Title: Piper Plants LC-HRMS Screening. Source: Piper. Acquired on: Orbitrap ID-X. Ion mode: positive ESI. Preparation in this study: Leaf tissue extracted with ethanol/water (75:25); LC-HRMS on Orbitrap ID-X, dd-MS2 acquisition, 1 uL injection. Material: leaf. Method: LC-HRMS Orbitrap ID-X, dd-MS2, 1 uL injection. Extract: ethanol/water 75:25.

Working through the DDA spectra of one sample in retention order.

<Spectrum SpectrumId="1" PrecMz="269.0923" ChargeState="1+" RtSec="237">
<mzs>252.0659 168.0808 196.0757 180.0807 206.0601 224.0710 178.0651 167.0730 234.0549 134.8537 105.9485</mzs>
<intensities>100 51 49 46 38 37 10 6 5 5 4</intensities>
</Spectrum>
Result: The ion is C15H13N2O3+. (p = 1.00).
Peaks: 252.0659 C15H10NO3+ (loss of NH3); 234.0549 C15H8NO2+ (loss of H2O + NH3); 224.0710 C14H10NO2+ (loss of CH3NO); 206.0601 C14H8NO+ (loss of CH5NO2); 196.0757 C13H10NO+ (loss of C2H3NO2); 180.0807 C13H10N+ (loss of C2H3NO3); 178.0651 C13H8N+ (loss of C2H5NO3); 168.0808 C12H10N+ (loss of C3H3NO3)

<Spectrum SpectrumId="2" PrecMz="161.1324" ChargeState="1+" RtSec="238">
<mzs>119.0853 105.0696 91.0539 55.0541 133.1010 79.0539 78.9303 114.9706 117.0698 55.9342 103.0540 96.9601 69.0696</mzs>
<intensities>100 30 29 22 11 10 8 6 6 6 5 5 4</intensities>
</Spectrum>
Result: The ion is C12H17+. (p = 1.00).
Peaks: 133.1010 C10H13+ (loss of C2H4); 119.0853 C9H11+ (loss of C3H6); 117.0698 C9H9+ (loss of C3H8); 105.0696 C8H9+ (loss of C4H8); 103.0540 C8H7+ (loss of C4H10); 91.0539 C7H7+ (loss of C5H10); 79.0539 C6H7+ (loss of C6H10); 69.0696 C5H9+ (loss of C7H8); 55.0541 C4H7+ (loss of C8H10)

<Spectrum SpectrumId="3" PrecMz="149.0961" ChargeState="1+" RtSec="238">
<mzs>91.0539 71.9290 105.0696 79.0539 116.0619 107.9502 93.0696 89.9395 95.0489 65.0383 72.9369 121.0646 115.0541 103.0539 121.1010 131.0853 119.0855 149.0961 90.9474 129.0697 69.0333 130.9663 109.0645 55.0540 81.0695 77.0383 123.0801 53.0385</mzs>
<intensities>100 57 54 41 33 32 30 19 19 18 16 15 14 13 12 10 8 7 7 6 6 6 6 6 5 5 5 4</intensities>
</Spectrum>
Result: The ion is C10H13O+. (p = 0.94).
Peaks: 149.0961 C10H13O+ precursor; 131.0853 C10H11+ (loss of H2O); 123.0801 C8H11O+ (loss of C2H2); 121.1010 C9H13+ (loss of CO); 121.0646 C8H9O+ (loss of C2H4); 119.0855 C9H11+ (loss of CH2O); 116.0619 C9H8+•; 115.0541 C9H7+ (loss of CH6O); 109.0645 C7H9O+ (loss of C3H4); 105.0696 C8H9+ (loss of C2H4O); 103.0539 C8H7+ (loss of C2H6O); 95.0489 C6H7O+ (loss of C4H6); 93.0696 C7H9+ (loss of C3H4O); 91.0539 C7H7+ (loss of C3H6O); 81.0695 C6H9+ (loss of C4H4O); 79.0539 C6H7+ (loss of C4H6O); 77.0383 C6H5+ (loss of C4H8O); 69.0333 C4H5O+ (loss of C6H8); 65.0383 C5H5+ (loss of C5H8O); 55.0540 C4H7+ (loss of C6H6O); 53.0385 C4H5+ (loss of C6H8O)

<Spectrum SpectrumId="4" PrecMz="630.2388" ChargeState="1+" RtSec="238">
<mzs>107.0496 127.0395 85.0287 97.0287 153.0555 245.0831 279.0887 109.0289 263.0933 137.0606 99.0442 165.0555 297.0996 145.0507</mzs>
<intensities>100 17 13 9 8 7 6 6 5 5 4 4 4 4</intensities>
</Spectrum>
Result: Likely formula C28H36O15 ([M+NH4]+, ion C28H40NO15+). (p = 0.99).
Peaks: 127.0395 C6H7O3+; 109.0289 C6H5O2+; 107.0496 C7H7O+; 99.0442 C5H7O2+; 97.0287 C5H5O2+; 85.0287 C4H5O2+

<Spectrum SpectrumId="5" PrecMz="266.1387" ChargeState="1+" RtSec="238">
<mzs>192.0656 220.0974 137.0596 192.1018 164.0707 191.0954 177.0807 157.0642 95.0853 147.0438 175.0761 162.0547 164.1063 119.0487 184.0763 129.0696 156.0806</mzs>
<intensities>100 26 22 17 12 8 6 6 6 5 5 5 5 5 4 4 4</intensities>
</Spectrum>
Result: The ion is C14H20NO4+. (p = 0.99).
Peaks: 220.0974 C12H14NO3+ (loss of C2H6O); 192.1018 C11H14NO2+ (loss of C3H6O2); 192.0656 C10H10NO3+ (loss of C4H10O); 184.0763 C12H10NO+ (loss of C2H10O3); 164.1063 C10H14NO+ (loss of C4H6O3); 164.0707 C9H10NO2+ (loss of C5H10O2); 162.0547 C9H8NO2+ (loss of C5H12O2); 157.0642 C11H9O+ (loss of C3H11NO3); 156.0806 C11H10N+ (loss of C3H10O4); 147.0438 C9H7O2+ (loss of C5H13NO2); 137.0596 C8H9O2+ (loss of C6H11NO2); 129.0696 C10H9+ (loss of C4H11NO4); 119.0487 C8H7O+ (loss of C6H13NO3); 95.0853 C7H11+ (loss of C7H9NO4)

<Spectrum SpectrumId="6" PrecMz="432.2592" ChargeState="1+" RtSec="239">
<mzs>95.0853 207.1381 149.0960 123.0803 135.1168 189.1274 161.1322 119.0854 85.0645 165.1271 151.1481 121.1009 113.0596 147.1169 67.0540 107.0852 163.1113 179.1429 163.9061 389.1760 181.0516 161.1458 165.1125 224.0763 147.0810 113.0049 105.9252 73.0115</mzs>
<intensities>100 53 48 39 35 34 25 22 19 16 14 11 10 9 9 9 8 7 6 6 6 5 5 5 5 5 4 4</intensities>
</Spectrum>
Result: Likely formula C21H34O8 ([M+NH4]+, ion C21H38NO8+). (p = 0.91).
Peaks: 224.0763 C7H14NO7+; 207.1381 C13H19O2+; 189.1274 C13H17O+; 179.1429 C12H19O+; 165.1271 C11H17O+; 165.1125 C7H17O4+; 163.1113 C11H15O+; 161.1322 C12H17+; 151.1481 C11H19+; 149.0960 C10H13O+; 147.1169 C11H15+; 147.0810 C10H11O+; 135.1168 C10H15+; 123.0803 C8H11O+; 121.1009 C9H13+; 119.0854 C9H11+; 113.0596 C6H9O2+; 107.0852 C8H11+; 95.0853 C7H11+; 85.0645 C5H9O+; 67.0540 C5H7+

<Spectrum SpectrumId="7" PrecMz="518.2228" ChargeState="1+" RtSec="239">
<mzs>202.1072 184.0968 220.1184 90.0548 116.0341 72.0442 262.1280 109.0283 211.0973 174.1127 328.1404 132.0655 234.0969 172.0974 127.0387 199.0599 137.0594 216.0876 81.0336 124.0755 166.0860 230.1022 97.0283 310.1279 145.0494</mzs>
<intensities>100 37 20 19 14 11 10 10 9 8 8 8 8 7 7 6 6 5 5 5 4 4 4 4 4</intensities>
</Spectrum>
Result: Likely formula C23H35NO12 ([M+H]+, ion C23H36NO12+). (p = 0.94).
Peaks: 310.1279 C15H20NO6+; 262.1280 C11H20NO6+; 234.0969 C9H16NO6+; 230.1022 C10H16NO5+; 220.1184 C9H18NO5+; 202.1072 C9H16NO4+; 199.0599 C9H11O5+; 184.0968 C9H14NO3+; 174.1127 C8H16NO3+; 172.0974 C8H14NO3+; 166.0860 C9H12NO2+; 145.0494 C6H9O4+; 137.0594 C8H9O2+; 132.0655 C5H10NO3+; 127.0387 C6H7O3+; 124.0755 C7H10NO+; 116.0341 C4H6NO3+; 109.0283 C6H5O2+; 97.0283 C5H5O2+; 90.0548 C3H8NO2+; 81.0336 C5H5O+; 72.0442 C3H6NO+

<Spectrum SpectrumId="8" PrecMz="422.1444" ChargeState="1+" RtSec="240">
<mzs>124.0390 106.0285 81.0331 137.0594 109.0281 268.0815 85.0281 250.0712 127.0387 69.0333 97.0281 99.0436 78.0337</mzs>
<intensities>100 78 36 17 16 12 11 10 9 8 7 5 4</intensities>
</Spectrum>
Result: The ion is C20H24NO9+. (p = 0.99).
Peaks: 268.0815 C12H14NO6+ (loss of C8H10O3); 250.0712 C12H12NO5+ (loss of C8H12O4); 137.0594 C8H9O2+; 127.0387 C6H7O3+; 124.0390 C6H6NO2+; 109.0281 C6H5O2+; 106.0285 C6H4NO+; 99.0436 C5H7O2+; 97.0281 C5H5O2+; 85.0281 C4H5O2+; 81.0331 C5H5O+; 78.0337 C5H4N+; 69.0333 C4H5O+

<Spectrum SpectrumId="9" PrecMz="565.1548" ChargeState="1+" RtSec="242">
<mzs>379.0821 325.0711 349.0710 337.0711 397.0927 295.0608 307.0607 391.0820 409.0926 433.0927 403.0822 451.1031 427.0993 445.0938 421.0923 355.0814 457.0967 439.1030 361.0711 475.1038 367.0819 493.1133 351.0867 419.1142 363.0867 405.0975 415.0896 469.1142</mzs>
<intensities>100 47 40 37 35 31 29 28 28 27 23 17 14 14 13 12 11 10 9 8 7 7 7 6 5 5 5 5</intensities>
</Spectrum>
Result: Neutral formula C26H28O14 ([M+H]+); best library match Isoschaftoside, SMILES O=c1cc(-c2ccc(O)cc2)oc2c(C3OC(CO)C(O)C(O)C3O)c(O)c(C3OCC(O)C(O)C3O)c(O)c12. (Phenylpropanoids and polyketides / Flavonoids).
Peaks: 451.1031 C24H19O9+ (loss of C2H10O5); 439.1030 C23H19O9+ (loss of C3H10O5); 433.0927 C24H17O8+ (loss of C2H12O6); 421.0923 C23H17O8+ (loss of C3H12O6); 405.0975 C23H17O7+ (loss of C3H12O7); 397.0927 C21H17O8+ (loss of C5H12O6); 367.0819 C20H15O7+ (loss of C6H14O7); 355.0814 C19H15O7+; 351.0867 C20H15O6+; 337.0711 C19H13O6+; 325.0711 C18H13O6+; 307.0607 C18H11O5+; 295.0608 C17H11O5+

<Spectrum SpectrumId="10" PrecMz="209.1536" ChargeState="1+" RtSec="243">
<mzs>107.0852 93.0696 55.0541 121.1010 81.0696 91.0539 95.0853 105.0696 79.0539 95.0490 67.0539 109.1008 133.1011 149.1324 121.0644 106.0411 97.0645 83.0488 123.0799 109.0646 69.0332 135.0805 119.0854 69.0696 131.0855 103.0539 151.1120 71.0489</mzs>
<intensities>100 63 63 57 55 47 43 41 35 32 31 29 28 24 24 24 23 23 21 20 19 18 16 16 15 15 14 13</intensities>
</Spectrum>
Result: The ion is C13H21O2+. Another ion of the same compound would help confirm this. (p = 0.98).
Peaks: 151.1120 C10H15O+ (loss of C3H6O); 149.1324 C11H17+ (loss of C2H4O2); 135.0805 C9H11O+ (loss of C4H10O); 133.1011 C10H13+ (loss of C3H8O2); 131.0855 C10H11+ (loss of C3H10O2); 123.0799 C8H11O+ (loss of C5H10O); 121.1010 C9H13+ (loss of C4H8O2); 121.0644 C8H9O+ (loss of C5H12O); 119.0854 C9H11+ (loss of C4H10O2); 109.1008 C8H13+ (loss of C5H8O2); 109.0646 C7H9O+ (loss of C6H12O); 107.0852 C8H11+ (loss of C5H10O2); 106.0411 C7H6O+•; 105.0696 C8H9+ (loss of C5H12O2); 103.0539 C8H7+ (loss of C5H14O2); 97.0645 C6H9O+ (loss of C7H12O); 95.0853 C7H11+ (loss of C6H10O2); 95.0490 C6H7O+ (loss of C7H14O); 93.0696 C7H9+ (loss of C6H12O2); 91.0539 C7H7+ (loss of C6H14O2); 83.0488 C5H7O+ (loss of C8H14O); 81.0696 C6H9+ (loss of C7H12O2); 79.0539 C6H7+ (loss of C7H14O2); 71.0489 C4H7O+ (loss of C9H14O); 69.0696 C5H9+ (loss of C8H12O2); 69.0332 C4H5O+ (loss of C9H16O); 67.0539 C5H7+ (loss of C8H14O2); 55.0541 C4H7+ (loss of C9H14O2)

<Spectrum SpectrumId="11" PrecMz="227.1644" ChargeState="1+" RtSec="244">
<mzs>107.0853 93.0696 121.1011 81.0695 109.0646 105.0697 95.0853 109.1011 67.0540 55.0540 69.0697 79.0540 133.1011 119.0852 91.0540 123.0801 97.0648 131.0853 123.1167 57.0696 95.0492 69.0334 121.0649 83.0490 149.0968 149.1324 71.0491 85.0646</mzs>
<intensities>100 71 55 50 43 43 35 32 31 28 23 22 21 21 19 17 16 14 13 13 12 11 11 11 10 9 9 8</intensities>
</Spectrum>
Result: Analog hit: Jasmonic acid | CCC=CCC1C(=O)CCC1CC(=O)O | [M+H]+ | delta +16.0313 | +CH4. Likely C13H22O3, observed as [M+H]+. Treat the relationship as a lead only.
Peaks: 149.1324 C11H17+ (loss of C2H6O3); 149.0968 C10H13O+ (loss of C3H10O2); 133.1011 C10H13+ (loss of C3H10O3); 131.0853 C10H11+ (loss of C3H12O3); 123.1167 C9H15+ (loss of C4H8O3); 123.0801 C8H11O+ (loss of C5H12O2); 121.1011 C9H13+ (loss of C4H10O3); 119.0852 C9H11+ (loss of C4H12O3); 109.1011 C8H13+ (loss of C5H10O3); 109.0646 C7H9O+ (loss of C6H14O2); 107.0853 C8H11+ (loss of C5H12O3); 105.0697 C8H9+ (loss of C5H14O3); 97.0648 C6H9O+ (loss of C7H14O2); 95.0853 C7H11+ (loss of C6H12O3); 95.0492 C6H7O+ (loss of C7H16O2); 93.0696 C7H9+ (loss of C6H14O3); 91.0540 C7H7+ (loss of C6H16O3); 85.0646 C5H9O+ (loss of C8H14O2); 83.0490 C5H7O+ (loss of C8H16O2); 81.0695 C6H9+ (loss of C7H14O3); 79.0540 C6H7+ (loss of C7H16O3); 71.0491 C4H7O+ (loss of C9H16O2); 69.0697 C5H9+ (loss of C8H14O3); 69.0334 C4H5O+ (loss of C9H18O2); 67.0540 C5H7+ (loss of C8H16O3); 57.0696 C4H9+ (loss of C9H14O3); 55.0540 C4H7+ (loss of C9H16O3)

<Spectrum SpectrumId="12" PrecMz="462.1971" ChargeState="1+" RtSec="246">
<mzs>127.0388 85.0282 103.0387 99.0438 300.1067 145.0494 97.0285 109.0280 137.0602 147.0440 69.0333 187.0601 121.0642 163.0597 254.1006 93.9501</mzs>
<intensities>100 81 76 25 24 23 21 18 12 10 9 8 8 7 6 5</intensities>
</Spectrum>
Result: The ion is C20H32NO11+. Class: Saccharolipids. (p = 1.00).
Peaks: 300.1067 C13H18NO7+ (loss of C7H14O4); 187.0601 C8H11O5+; 163.0597 C6H11O5+; 147.0440 C9H7O2+; 145.0494 C6H9O4+; 137.0602 C8H9O2+; 127.0388 C6H7O3+; 121.0642 C8H9O+; 109.0280 C6H5O2+; 103.0387 C4H7O3+; 99.0438 C5H7O2+; 97.0285 C5H5O2+; 85.0282 C4H5O2+; 69.0333 C4H5O+

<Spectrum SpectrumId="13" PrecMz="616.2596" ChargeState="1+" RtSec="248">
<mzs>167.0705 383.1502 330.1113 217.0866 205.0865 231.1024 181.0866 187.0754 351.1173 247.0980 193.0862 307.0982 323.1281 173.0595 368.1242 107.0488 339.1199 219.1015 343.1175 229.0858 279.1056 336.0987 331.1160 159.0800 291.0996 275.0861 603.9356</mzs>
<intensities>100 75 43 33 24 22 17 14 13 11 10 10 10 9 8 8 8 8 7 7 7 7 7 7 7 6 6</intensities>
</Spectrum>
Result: The ion is C28H42NO14+. Class: Lignan glycosides. (p = 1.00).
Peaks: 330.1113 C21H16NO3+; 323.1281 C20H19O4+; 247.0980 C17H13NO+•; 229.0858 C14H13O3+; 219.1015 C13H15O3+; 205.0865 C12H13O3+; 193.0862 C11H13O3+; 187.0754 C12H11O2+; 173.0595 C11H9O2+; 167.0705 C9H11O3+; 159.0800 C11H11O+; 107.0488 C7H7O+

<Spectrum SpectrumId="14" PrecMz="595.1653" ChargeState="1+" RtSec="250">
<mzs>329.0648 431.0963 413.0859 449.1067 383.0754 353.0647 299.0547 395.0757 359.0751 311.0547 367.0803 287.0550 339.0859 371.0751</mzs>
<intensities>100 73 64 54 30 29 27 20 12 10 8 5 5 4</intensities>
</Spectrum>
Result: The ion is C27H31O15+. (p = 1.00).
Peaks: 449.1067 C21H21O11+ (loss of C6H10O4); 431.0963 C21H19O10+ (loss of C6H12O5); 413.0859 C21H17O9+ (loss of C6H14O6); 383.0754 C20H15O8+; 371.0751 C19H15O8+; 367.0803 C20H15O7+; 359.0751 C18H15O8+; 353.0647 C19H13O7+; 339.0859 C19H15O6+; 329.0648 C17H13O7+; 311.0547 C17H11O6+; 299.0547 C16H11O6+; 287.0550 C15H11O6+

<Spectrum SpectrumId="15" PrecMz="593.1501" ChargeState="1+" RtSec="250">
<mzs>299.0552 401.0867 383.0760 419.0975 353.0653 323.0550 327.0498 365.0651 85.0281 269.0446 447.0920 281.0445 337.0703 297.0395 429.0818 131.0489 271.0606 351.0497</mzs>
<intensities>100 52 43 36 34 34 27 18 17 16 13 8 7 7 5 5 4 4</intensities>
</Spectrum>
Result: Likely formula C27H28O15 ([M+H]+, ion C27H29O15+). (p = 0.93).
Peaks: 447.0920 C21H19O11+ (loss of C6H10O4); 429.0818 C21H17O10+ (loss of C6H12O5); 419.0975 C20H19O10+ (loss of C7H10O5); 401.0867 C20H17O9+ (loss of C7H12O6); 383.0760 C20H15O8+; 365.0651 C20H13O7+; 353.0653 C19H13O7+; 351.0497 C19H11O7+; 337.0703 C19H13O6+; 327.0498 C17H11O7+; 323.0550 C18H11O6+; 299.0552 C16H11O6+; 297.0395 C16H9O6+; 281.0445 C16H9O5+; 271.0606 C15H11O5+; 269.0446 C15H9O5+; 131.0489 C9H7O+; 85.0281 C4H5O2+

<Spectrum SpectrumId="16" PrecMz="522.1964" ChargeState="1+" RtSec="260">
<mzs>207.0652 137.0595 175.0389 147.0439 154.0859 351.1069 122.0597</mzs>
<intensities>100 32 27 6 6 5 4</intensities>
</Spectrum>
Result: The ion is C25H32NO11+. (p = 1.00).
Peaks: 351.1069 C17H19O8+ (loss of C8H13NO3); 207.0652 C11H11O4+; 175.0389 C10H7O3+; 154.0859 C8H12NO2+; 147.0439 C9H7O2+; 137.0595 C8H9O2+; 122.0597 C7H8NO+

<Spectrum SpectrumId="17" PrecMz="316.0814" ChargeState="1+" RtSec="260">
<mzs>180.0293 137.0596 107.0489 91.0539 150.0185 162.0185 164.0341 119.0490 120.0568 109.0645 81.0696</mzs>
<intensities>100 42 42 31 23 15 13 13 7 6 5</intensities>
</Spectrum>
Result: Formula only (level 4): ion C16H14NO6+; adduct uncertain.
Peaks: 180.0293 C8H6NO4+ (loss of C8H8O2); 164.0341 C8H6NO3+ (loss of C8H8O3); 150.0185 C7H4NO3+ (loss of C9H10O3); 137.0596 C8H9O2+ (loss of C8H5NO4); 119.0490 C8H7O+ (loss of C8H7NO5); 109.0645 C7H9O+; 107.0489 C7H7O+; 91.0539 C7H7+; 81.0696 C6H9+

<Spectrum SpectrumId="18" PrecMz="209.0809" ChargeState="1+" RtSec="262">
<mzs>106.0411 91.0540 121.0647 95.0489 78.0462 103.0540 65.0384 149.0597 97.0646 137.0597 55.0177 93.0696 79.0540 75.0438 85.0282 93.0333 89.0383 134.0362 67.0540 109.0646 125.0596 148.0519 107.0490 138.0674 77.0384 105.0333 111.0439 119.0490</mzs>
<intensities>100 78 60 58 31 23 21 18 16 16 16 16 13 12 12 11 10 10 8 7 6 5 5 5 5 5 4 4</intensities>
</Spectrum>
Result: The ion is C11H13O4+. (p = 1.00).
Peaks: 149.0597 C9H9O2+ (loss of C2H4O2); 137.0597 C8H9O2+ (loss of C3H4O2); 125.0596 C7H9O2+ (loss of C4H4O2); 121.0647 C8H9O+ (loss of C3H4O3); 119.0490 C8H7O+ (loss of C3H6O3); 111.0439 C6H7O2+ (loss of C5H6O2); 109.0646 C7H9O+ (loss of C4H4O3); 107.0490 C7H7O+ (loss of C4H6O3); 106.0411 C7H6O+•; 105.0333 C7H5O+ (loss of C4H8O3); 103.0540 C8H7+ (loss of C3H6O4); 97.0646 C6H9O+ (loss of C5H4O3); 95.0489 C6H7O+ (loss of C5H6O3); 93.0696 C7H9+ (loss of C4H4O4); 93.0333 C6H5O+ (loss of C5H8O3); 91.0540 C7H7+ (loss of C4H6O4); 89.0383 C7H5+ (loss of C4H8O4); 85.0282 C4H5O2+ (loss of C7H8O2); 79.0540 C6H7+ (loss of C5H6O4); 78.0462 C6H6+•; 77.0384 C6H5+ (loss of C5H8O4); 75.0438 C3H7O2+ (loss of C8H6O2); 67.0540 C5H7+ (loss of C6H6O4); 65.0384 C5H5+ (loss of C6H8O4); 55.0177 C3H3O+ (loss of C8H10O3)

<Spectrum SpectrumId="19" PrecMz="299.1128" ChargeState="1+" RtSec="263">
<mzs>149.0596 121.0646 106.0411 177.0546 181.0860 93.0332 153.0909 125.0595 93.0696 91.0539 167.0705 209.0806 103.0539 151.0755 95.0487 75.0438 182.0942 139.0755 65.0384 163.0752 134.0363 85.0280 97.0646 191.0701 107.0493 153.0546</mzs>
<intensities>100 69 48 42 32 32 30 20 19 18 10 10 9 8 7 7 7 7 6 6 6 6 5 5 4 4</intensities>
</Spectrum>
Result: Likely formula C14H18O7 ([M+H]+, ion C14H19O7+). (p = 0.96).
Peaks: 209.0806 C11H13O4+ (loss of C3H6O3); 191.0701 C11H11O3+ (loss of C3H8O4); 181.0860 C10H13O3+ (loss of C4H6O4); 177.0546 C10H9O3+ (loss of C4H10O4); 167.0705 C9H11O3+ (loss of C5H8O4); 163.0752 C10H11O2+ (loss of C4H8O5); 153.0909 C9H13O2+ (loss of C5H6O5); 153.0546 C8H9O3+ (loss of C6H10O4); 151.0755 C9H11O2+ (loss of C5H8O5); 149.0596 C9H9O2+ (loss of C5H10O5); 139.0755 C8H11O2+ (loss of C6H8O5); 125.0595 C7H9O2+ (loss of C7H10O5); 121.0646 C8H9O+ (loss of C6H10O6); 107.0493 C7H7O+ (loss of C7H12O6); 106.0411 C7H6O+•; 103.0539 C8H7+ (loss of C6H12O7); 97.0646 C6H9O+; 95.0487 C6H7O+; 93.0696 C7H9+; 93.0332 C6H5O+; 91.0539 C7H7+; 85.0280 C4H5O2+; 75.0438 C3H7O2+; 65.0384 C5H5+

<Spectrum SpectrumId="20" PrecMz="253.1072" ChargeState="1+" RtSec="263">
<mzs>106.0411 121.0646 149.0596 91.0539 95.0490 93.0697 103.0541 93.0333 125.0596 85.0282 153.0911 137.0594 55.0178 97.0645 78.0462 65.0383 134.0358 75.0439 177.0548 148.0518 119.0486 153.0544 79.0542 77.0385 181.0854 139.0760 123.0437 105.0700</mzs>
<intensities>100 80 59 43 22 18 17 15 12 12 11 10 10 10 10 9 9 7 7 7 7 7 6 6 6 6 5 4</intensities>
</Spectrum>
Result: Likely formula C13H16O5 ([M+H]+, ion C13H17O5+). (p = 0.78).
Peaks: 181.0854 C10H13O3+ (loss of C3H4O2); 177.0548 C10H9O3+ (loss of C3H8O2); 153.0911 C9H13O2+ (loss of C4H4O3); 153.0544 C8H9O3+ (loss of C5H8O2); 149.0596 C9H9O2+ (loss of C4H8O3); 139.0760 C8H11O2+ (loss of C5H6O3); 137.0594 C8H9O2+ (loss of C5H8O3); 125.0596 C7H9O2+ (loss of C6H8O3); 123.0437 C7H7O2+ (loss of C6H10O3); 121.0646 C8H9O+ (loss of C5H8O4); 119.0486 C8H7O+ (loss of C5H10O4); 106.0411 C7H6O+•; 105.0700 C8H9+ (loss of C5H8O5); 103.0541 C8H7+ (loss of C5H10O5); 97.0645 C6H9O+ (loss of C7H8O4); 95.0490 C6H7O+ (loss of C7H10O4); 93.0697 C7H9+ (loss of C6H8O5); 93.0333 C6H5O+ (loss of C7H12O4); 91.0539 C7H7+ (loss of C6H10O5); 85.0282 C4H5O2+ (loss of C9H12O3); 79.0542 C6H7+ (loss of C7H10O5); 77.0385 C6H5+ (loss of C7H12O5); 75.0439 C3H7O2+ (loss of C10H10O3); 65.0383 C5H5+ (loss of C8H12O5); 55.0178 C3H3O+ (loss of C10H14O4)

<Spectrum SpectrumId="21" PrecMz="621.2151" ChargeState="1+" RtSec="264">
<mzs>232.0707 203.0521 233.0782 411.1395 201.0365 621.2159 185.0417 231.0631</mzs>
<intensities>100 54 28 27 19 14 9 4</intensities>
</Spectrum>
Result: Likely formula C28H38O14 ([M+Na]+, ion C28H38NaO14+). (p = 0.99).
Peaks: 621.2159 C28H38NaO14+ precursor; 411.1395 C21H24NaO7+; 233.0782 C11H14NaO4+; 232.0707 C11H13NaO4+•; 231.0631 C11H12NaO4+; 203.0521 C6H12NaO6+; 201.0365 C6H10NaO6+; 185.0417 C6H10NaO5+
Possible structures for C28H38O14 [M+Na]+ (probability): COc1cc(C(OC2OC(CO)C(O)C(O)C2O)C(CO)Oc2c(OC)cc(C=CCO)cc2OC)cc(OC)c1O: 0.49; COc1cc(C(O)C(COC2OC(CO)C(O)C(O)C2O)Oc2c(OC)cc(CC=CO)cc2OC)cc(OC)c1O: 0.10; COc1cc(C(O)C(COC2C(O)OC(CO)C(O)C2O)Oc2c(OC)cc(C=CCO)cc2OC)cc(OC)c1O: 0.04; other: 0.37

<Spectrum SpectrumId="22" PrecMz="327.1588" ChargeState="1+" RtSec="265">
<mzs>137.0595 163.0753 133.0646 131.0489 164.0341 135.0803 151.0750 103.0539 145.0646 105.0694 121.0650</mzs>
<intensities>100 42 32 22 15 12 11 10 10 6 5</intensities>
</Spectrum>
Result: The ion is C20H23O4+. (p = 1.00).
Peaks: 163.0753 C10H11O2+ (loss of C10H12O2); 151.0750 C9H11O2+ (loss of C11H12O2); 145.0646 C10H9O+ (loss of C10H14O3); 137.0595 C8H9O2+ (loss of C12H14O2); 135.0803 C9H11O+ (loss of C11H12O3); 133.0646 C9H9O+ (loss of C11H14O3); 131.0489 C9H7O+ (loss of C11H16O3); 121.0650 C8H9O+; 105.0694 C8H9+; 103.0539 C8H7+
Possible structures (probability): Secoisolariciresinol, COc1cc(CC(CO)C(CO)Cc2ccc(O)c(OC)c2)ccc1O as [M+H-2H2O]+: 0.30; COc1ccc2c(c1)CC(C1COc3ccc(OC)cc3C1)CO2 as [M+H]+: 0.03; other: 0.67
